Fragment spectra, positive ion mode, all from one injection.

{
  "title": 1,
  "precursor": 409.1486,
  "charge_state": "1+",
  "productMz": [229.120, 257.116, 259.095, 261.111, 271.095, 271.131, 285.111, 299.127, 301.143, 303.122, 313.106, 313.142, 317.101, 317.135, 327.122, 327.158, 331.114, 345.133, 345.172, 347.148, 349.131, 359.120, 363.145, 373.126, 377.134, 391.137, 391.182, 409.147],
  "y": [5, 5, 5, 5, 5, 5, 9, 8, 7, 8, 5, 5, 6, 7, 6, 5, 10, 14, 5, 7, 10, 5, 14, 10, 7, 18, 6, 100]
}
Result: Ion C20H25O9+, likely [M+H]+ of C20H24O9; structure open. Estimated probability 0.92. Eluted at 255 s.
Fragment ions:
229.120 C15H17O2+
257.116 C16H17O3+
259.095 C15H15O4+
261.111 C15H17O4+
271.095 C16H15O4+
271.131 C17H19O3+
285.111 C17H17O4+
299.127 C18H19O4+
301.143 C18H21O4+
303.122 C17H19O5+
313.106 C18H17O5+ (loss of C2H8O4)
313.142 C19H21O4+ (loss of CH4O5)
317.101 C17H17O6+ (loss of C3H8O3)
327.122 C19H19O5+ (loss of CH6O4)
345.133 C19H21O6+ (loss of CH2O2 + H2O)
347.148 C19H23O6+ (loss of CH2O3)
373.126 C20H21O7+ (loss of 2 H2O)
391.137 C20H23O8+ (loss of H2O)
409.147 C20H25O9+ (precursor)
Chance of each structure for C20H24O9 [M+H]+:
Eurycomanone, C=C1C(O)C2(O)OCC34C(CC5C(C)=CC(=O)C(O)C5(C)C23)OC(=O)C(O)C14O: 0.10
CC1C(=O)OC2C(O)C34C5CC(C(C)(C)C)C36CC(=O)OC6OC4(C(=O)O5)C12O: 0.08
CC1=CC(=O)C(O)C2(C)C1CC1OC(=O)C(O)C3(O)C(C)C4(O)C(=O)OCC13C42: 0.03
not listed: 0.79

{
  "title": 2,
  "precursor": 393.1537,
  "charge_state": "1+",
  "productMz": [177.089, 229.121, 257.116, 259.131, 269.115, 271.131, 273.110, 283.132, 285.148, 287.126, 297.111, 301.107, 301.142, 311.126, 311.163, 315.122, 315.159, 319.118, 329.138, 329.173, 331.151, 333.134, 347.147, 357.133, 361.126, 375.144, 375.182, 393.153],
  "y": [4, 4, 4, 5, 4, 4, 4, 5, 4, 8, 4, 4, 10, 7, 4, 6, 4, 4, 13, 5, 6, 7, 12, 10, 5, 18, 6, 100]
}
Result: Ion C20H25O8+, likely [M+H]+ of C20H24O8; structure open. Estimated probability 0.84. Eluted at 292 s.
Fragment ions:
229.121 C15H17O2+
257.116 C16H17O3+
259.131 C16H19O3+
269.115 C17H17O3+
271.131 C17H19O3+
273.110 C16H17O4+
283.132 C18H19O3+
285.148 C18H21O3+
287.126 C17H19O4+
297.111 C18H17O4+ (loss of C2H8O4)
301.107 C17H17O5+ (loss of C3H8O3)
301.142 C18H21O4+ (loss of C2H4O4)
311.126 C19H19O4+ (loss of CH6O4)
315.122 C18H19O5+ (loss of C2H6O3)
315.159 C19H23O4+ (loss of CH2O4)
329.138 C19H21O5+ (loss of CH2O2 + H2O)
347.147 C19H23O6+ (loss of CH2O2)
357.133 C20H21O6+ (loss of 2 H2O)
361.126 C19H21O7+ (loss of CH4O)
375.144 C20H23O7+ (loss of H2O)
393.153 C20H25O8+ (precursor)

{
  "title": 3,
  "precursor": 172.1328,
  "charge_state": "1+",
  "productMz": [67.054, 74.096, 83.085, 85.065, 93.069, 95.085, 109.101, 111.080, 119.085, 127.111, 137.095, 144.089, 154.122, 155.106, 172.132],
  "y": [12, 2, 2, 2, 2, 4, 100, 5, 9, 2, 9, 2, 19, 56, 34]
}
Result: Ion formula C9H18NO2+; adduct and structure open. Likely class: Lactones. Estimated probability 1.00. Eluted at 225 s.
Fragment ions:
67.054 C5H7+
109.101 C8H13+ (loss of CH5NO2)
111.080 C7H11O+ (loss of C2H7NO)
119.085 C9H11+ (loss of 2 H2O + NH3)
137.095 C9H13O+ (loss of H2O + NH3)
154.122 C9H16NO+ (loss of H2O)
155.106 C9H15O2+ (loss of NH3)
172.132 C9H18NO2+ (precursor)

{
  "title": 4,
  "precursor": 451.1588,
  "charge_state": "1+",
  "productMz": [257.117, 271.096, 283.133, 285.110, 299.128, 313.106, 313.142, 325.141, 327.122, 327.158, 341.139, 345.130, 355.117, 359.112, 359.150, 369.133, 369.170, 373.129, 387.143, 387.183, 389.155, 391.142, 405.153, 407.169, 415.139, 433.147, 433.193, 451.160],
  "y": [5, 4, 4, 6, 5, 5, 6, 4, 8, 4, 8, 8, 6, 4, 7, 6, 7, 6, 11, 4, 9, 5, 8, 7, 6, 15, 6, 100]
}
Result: Ion formula C22H27O10+; adduct and structure open. Estimated probability 0.95. Eluted at 268 s.
Fragment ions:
257.117 C16H17O3+
271.096 C16H15O4+
283.133 C18H19O3+
285.110 C17H17O4+
299.128 C18H19O4+
313.106 C18H17O5+
313.142 C19H21O4+
325.141 C20H21O4+
327.122 C19H19O5+
327.158 C20H23O4+
345.130 C19H21O6+
355.117 C20H19O6+ (loss of C2H8O4)
359.112 C19H19O7+ (loss of C3H8O3)
369.133 C21H21O6+ (loss of CH6O4)
373.129 C20H21O7+ (loss of C2H6O3)
387.143 C21H23O7+ (loss of CH2O2 + H2O)
405.153 C21H25O8+ (loss of CH2O2)
407.169 C21H27O8+ (loss of CO2)
415.139 C22H23O8+ (loss of 2 H2O)
433.147 C22H25O9+ (loss of H2O)
451.160 C22H27O10+ (precursor)

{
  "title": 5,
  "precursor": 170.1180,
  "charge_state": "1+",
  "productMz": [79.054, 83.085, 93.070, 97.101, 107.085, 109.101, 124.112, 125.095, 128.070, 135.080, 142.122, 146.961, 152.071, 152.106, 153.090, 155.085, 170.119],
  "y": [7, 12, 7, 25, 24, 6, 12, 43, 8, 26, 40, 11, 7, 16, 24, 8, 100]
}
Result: Ion formula C9H16NO2+; adduct and structure open. Estimated probability 1.00. Eluted at 220 s.
Fragment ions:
79.054 C6H7+ (loss of C3H9NO2)
83.085 C6H11+ (loss of C3H5NO2)
93.070 C7H9+ (loss of C2H7NO2)
97.101 C7H13+ (loss of C2H3NO2)
107.085 C8H11+ (loss of CH5NO2)
109.101 C8H13+ (loss of CH3NO2)
124.112 C8H14N+ (loss of CH2O2)
125.095 C8H13O+ (loss of CH3NO)
128.070 C6H10NO2+ (loss of C3H6)
135.080 C9H11O+ (loss of H2O + NH3)
142.122 C8H16NO+ (loss of CO)
152.106 C9H14NO+ (loss of H2O)
153.090 C9H13O2+ (loss of NH3)
170.119 C9H16NO2+ (precursor)

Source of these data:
Source given for the study: environmental samples
Mass spectrometer: Q Exactive
Run details: material: deep seawater dissolved organic matter; setting: GOSHIP cruise, Pacific, deep water (>500 m)
Title: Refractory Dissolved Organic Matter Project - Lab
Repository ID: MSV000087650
